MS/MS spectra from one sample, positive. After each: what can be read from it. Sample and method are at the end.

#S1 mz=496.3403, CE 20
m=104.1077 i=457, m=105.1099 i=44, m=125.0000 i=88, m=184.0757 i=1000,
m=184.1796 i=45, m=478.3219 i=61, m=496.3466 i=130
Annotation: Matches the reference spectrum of LPC 16:0: C24H50NO7P, ion [M+H]+. Branching and the place of the chain on the backbone are not determined. Observed at 1.9 min.
Peak formulas, by exact mass: 184.0757 C12H10NO+; 125.0000 C2H6O4P+; 104.1077 C5H14NO+

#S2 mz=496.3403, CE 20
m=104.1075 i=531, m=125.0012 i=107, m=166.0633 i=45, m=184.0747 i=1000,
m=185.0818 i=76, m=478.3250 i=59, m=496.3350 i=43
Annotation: Level 3: LPC 16:0 | C24H50NO7P | [M+H]+. Observed at 1.9 min.
Peak formulas, by exact mass: 496.3350 precursor; 185.0818 C9H13O4+; 166.0633 C5H13NO3P+; 104.1075 C5H14NO+

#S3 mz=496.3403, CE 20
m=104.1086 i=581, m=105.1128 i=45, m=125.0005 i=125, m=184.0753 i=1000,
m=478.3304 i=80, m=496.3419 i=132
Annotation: LPC 16:0, C24H50NO7P, [M+H]+ (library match). Observed at 1.9 min.
Peak formulas, by exact mass: 496.3419 precursor; 478.3304 C24H49NO6P+ (H2O lost); 184.0753 C12H10NO+; 125.0005 C2H6O4P+

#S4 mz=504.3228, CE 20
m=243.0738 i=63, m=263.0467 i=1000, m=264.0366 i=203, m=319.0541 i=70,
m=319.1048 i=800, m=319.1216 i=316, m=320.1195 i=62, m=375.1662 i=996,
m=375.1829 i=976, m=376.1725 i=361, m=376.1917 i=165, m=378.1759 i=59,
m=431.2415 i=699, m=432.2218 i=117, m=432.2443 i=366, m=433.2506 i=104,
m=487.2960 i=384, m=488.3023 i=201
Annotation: Unassigned. Observed at 1.9 min.

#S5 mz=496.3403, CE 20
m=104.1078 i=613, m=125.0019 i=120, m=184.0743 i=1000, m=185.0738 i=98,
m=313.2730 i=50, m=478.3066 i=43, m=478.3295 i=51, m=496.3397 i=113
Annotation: [M+H]+ of LPC 16:0, C24H50NO7P (rule-based lipid annotation). The spectrum gives chain length, not branching or attachment site. Observed at 1.9 min.
Peak formulas, by exact mass: 496.3397 precursor; 478.3295 C24H49NO6P+ (H2O lost); 313.2730 C19H37O3+ (C5H14NO4P lost); 104.1078 C5H14NO+

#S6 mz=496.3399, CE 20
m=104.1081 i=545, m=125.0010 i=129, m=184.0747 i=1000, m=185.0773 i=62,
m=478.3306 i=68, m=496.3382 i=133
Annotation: Level 3: LPC 16:0 | C24H50NO7P | [M+H]+. Observed at 1.9 min.
Peak formulas, by exact mass: 496.3382 precursor; 478.3306 C24H49NO6P+ (H2O lost); 125.0010 C2H6O4P+; 104.1081 C5H14NO+

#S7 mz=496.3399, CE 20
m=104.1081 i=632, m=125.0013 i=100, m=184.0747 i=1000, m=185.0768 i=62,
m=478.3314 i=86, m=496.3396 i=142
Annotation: LPC 16:0, C24H50NO7P, [M+H]+; lysophosphatidylcholine by its class-specific fragments. Observed at 1.9 min.
Peak formulas, by exact mass: 496.3396 precursor; 478.3314 C24H49NO6P+ (H2O lost); 104.1081 C5H14NO+

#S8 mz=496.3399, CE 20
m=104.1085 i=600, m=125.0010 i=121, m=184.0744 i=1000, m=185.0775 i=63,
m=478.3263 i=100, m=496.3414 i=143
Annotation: [M+H]+ of LPC 16:0, C24H50NO7P (rule-based lipid annotation). Observed at 1.9 min.
Peak formulas, by exact mass: 496.3414 precursor; 478.3263 C24H49NO6P+ (H2O lost); 125.0010 C2H6O4P+

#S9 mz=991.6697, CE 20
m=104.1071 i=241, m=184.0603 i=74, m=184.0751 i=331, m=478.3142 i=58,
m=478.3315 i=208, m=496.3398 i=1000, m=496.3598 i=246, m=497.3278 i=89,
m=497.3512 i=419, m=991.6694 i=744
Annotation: The ion is C48H101N2O14P2+. Confidence 0.98. Observed at 1.9 min.
Peak formulas, by exact mass: 991.6694 precursor; 184.0751 C12H10NO+; 184.0603 C8H10NO4+; 104.1071 C5H14NO+

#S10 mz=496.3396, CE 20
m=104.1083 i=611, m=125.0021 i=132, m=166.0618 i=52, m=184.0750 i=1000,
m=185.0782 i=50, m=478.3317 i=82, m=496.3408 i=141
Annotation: LPC 16:0, C24H50NO7P, [M+H]+; lysophosphatidylcholine by its class-specific fragments. Branching and the place of the chain on the backbone are not determined. Observed at 1.9 min.
Peak formulas, by exact mass: 496.3408 precursor; 478.3317 C24H49NO6P+ (H2O lost); 184.0750 C12H10NO+; 166.0618 C5H13NO3P+

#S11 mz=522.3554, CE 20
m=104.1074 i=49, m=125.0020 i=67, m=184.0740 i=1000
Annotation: lysophosphatidylcholine; LPC 18:1; C26H52NO7P; [M+H]+. Double-bond position and branching are not determined. Observed at 1.9 min.
Peak formulas, by exact mass: 184.0740 C5H15NO4P+; 104.1074 C5H14NO+

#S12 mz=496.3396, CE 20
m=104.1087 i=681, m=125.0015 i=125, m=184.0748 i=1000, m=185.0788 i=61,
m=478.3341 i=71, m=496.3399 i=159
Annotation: C24H50NO7P, seen as [M+H]+: LPC 16:0. Branching and the place of the chain on the backbone are not determined. Observed at 1.9 min.

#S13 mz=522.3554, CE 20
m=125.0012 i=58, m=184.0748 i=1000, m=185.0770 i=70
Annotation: The ion is C26H53NO7P+. Confidence 1.00. Observed at 1.9 min.

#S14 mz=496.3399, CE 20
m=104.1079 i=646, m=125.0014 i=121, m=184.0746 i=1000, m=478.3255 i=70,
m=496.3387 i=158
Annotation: Fragments are those of a lysophosphatidylcholine. Mass fits LPC 16:0, C24H50NO7P, as [M+H]+. Observed at 1.9 min.
Peak formulas, by exact mass: 496.3387 precursor; 104.1079 C5H14NO+

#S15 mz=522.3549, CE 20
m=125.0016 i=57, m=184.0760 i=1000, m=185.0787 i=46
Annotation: The ion is C26H53NO7P+. Confidence 1.00. Observed at 1.9 min.
Peak formulas, by exact mass: 184.0760 C12H10NO+

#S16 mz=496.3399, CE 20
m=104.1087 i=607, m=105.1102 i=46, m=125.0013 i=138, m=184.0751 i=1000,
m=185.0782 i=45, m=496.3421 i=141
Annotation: [M]+ of LPC 16:0, C24H51NO7P; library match, given at the level the spectrum supports. Branching and the place of the chain on the backbone are not determined. Observed at 1.9 min.
Peak formulas, by exact mass: 496.3421 precursor; 184.0751 C12H10NO+

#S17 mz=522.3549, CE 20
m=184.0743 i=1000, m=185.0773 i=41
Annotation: The ion is C26H53NO7P+. Confidence 1.00. Observed at 1.9 min.
Peak formulas, by exact mass: 184.0743 C5H15NO4P+

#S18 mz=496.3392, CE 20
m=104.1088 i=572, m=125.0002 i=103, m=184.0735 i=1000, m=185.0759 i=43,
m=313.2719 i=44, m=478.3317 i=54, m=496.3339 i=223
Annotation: C24H50NO7P, seen as [M+H]+: LPC 16:0. Observed at 2.0 min.
Peak formulas, by exact mass: 496.3339 precursor; 478.3317 C24H49NO6P+ (H2O lost); 313.2719 C19H37O3+ (C5H14NO4P lost); 184.0735 C5H15NO4P+; 125.0002 C2H6O4P+

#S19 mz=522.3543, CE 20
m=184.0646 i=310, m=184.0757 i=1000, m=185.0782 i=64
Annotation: The ion is C26H53NO7P+. Class: Glycerophospholipids. Confidence 1.00. Observed at 2.0 min.
Peak formulas, by exact mass: 184.0757 C12H10NO+

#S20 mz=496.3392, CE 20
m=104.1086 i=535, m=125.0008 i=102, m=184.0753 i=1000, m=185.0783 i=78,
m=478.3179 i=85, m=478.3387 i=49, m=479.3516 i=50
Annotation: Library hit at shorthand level: LPC 16:0 | C24H50NO7P | [M+H]+. Branching and the place of the chain on the backbone are not determined. Observed at 2.0 min.
Peak formulas, by exact mass: 184.0753 C12H10NO+; 125.0008 C2H6O4P+

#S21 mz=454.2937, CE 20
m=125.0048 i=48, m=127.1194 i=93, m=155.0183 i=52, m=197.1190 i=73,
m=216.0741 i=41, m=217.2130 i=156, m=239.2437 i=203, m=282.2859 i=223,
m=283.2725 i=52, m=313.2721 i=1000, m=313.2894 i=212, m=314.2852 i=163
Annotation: LPE 16:0, C21H44NO7P, [M+H]+; lysophosphatidylethanolamine by its class-specific fragments. Observed at 2.0 min.
Peak formulas, by exact mass: 313.2721 C19H37O3+ (C2H8NO4P lost)

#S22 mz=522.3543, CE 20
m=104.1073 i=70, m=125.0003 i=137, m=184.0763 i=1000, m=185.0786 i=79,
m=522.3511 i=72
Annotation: The ion is C26H53NO7P+. Confidence 1.00. Observed at 2.0 min.
Peak formulas, by exact mass: 522.3511 precursor; 184.0763 C12H10NO+; 125.0003 C2H6O4P+; 104.1073 C5H14NO+

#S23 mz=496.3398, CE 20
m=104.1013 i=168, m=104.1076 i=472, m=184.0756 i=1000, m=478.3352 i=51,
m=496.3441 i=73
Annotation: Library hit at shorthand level: LPC 16:0 | C24H51NO7P | [M]+. The spectrum gives chain length, not branching or attachment site. Observed at 2.0 min.
Peak formulas, by exact mass: 496.3441 precursor; 184.0756 C12H10NO+; 104.1076 C5H14NO+

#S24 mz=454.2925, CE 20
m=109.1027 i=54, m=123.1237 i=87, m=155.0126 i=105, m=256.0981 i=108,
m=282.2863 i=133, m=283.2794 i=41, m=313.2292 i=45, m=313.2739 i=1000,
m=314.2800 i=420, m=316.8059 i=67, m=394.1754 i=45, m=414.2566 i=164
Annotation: Lipid: LPE 16:0 (C21H44NO7P, [M+H]+). The spectrum gives chain length, not branching or attachment site. Observed at 2.0 min.
Peak formulas, by exact mass: 313.2739 C19H37O3+ (C2H8NO4P lost)

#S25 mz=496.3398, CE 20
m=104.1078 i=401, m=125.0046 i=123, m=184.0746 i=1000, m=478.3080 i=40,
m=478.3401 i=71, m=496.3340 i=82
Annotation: Lipid: LPC 16:0 (C24H50NO7P, [M+H]+). Observed at 2.0 min.
Peak formulas, by exact mass: 496.3340 precursor; 104.1078 C5H14NO+

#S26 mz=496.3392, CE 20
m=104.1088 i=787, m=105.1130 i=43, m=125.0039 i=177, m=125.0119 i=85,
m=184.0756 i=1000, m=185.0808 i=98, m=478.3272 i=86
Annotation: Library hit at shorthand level: LPC 16:0 | C24H51NO7P | [M]+. Branching and the place of the chain on the backbone are not determined. Observed at 2.0 min.
Peak formulas, by exact mass: 478.3272 C24H49NO6P+ (H2O lost); 184.0756 C12H10NO+

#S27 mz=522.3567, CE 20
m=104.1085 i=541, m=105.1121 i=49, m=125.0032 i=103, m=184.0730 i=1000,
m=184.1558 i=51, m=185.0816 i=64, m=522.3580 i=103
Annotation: Lipid: LPC 18:1 (C26H52NO7P, [M+H]+). The chain is known only by its carbons and double bonds. Observed at 2.0 min.
Peak formulas, by exact mass: 522.3580 precursor; 185.0816 C9H13O4+; 184.0730 C5H15NO4P+

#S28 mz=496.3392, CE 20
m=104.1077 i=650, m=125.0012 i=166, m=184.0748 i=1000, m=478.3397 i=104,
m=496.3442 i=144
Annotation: Lipid: LPC 16:0 (C24H50NO7P, [M+H]+). Observed at 2.0 min.
Peak formulas, by exact mass: 496.3442 precursor; 184.0748 C12H10NO+; 104.1077 C5H14NO+

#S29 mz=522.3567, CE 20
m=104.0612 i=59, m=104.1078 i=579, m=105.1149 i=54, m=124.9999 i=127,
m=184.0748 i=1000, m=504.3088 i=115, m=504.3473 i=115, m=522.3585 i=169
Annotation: Level 3: LPC 18:1 | C26H52NO7P | [M+H]+. The chain is known only by its carbons and double bonds. Observed at 2.0 min.
Peak formulas, by exact mass: 522.3585 precursor; 504.3473 C26H51NO6P+ (H2O lost); 184.0748 C12H10NO+; 124.9999 C2H6O4P+; 104.1078 C5H14NO+

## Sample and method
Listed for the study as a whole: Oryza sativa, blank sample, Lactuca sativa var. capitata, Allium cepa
Acquired on: Waters Xevo G2 Q-Tof
Sample metadata: cultivar: Jarjan; tissue: caryopsis; bio material: MAFF:JP71261; biomaterial provider: NARO Genebank; organism: Oryza sativa
Dataset: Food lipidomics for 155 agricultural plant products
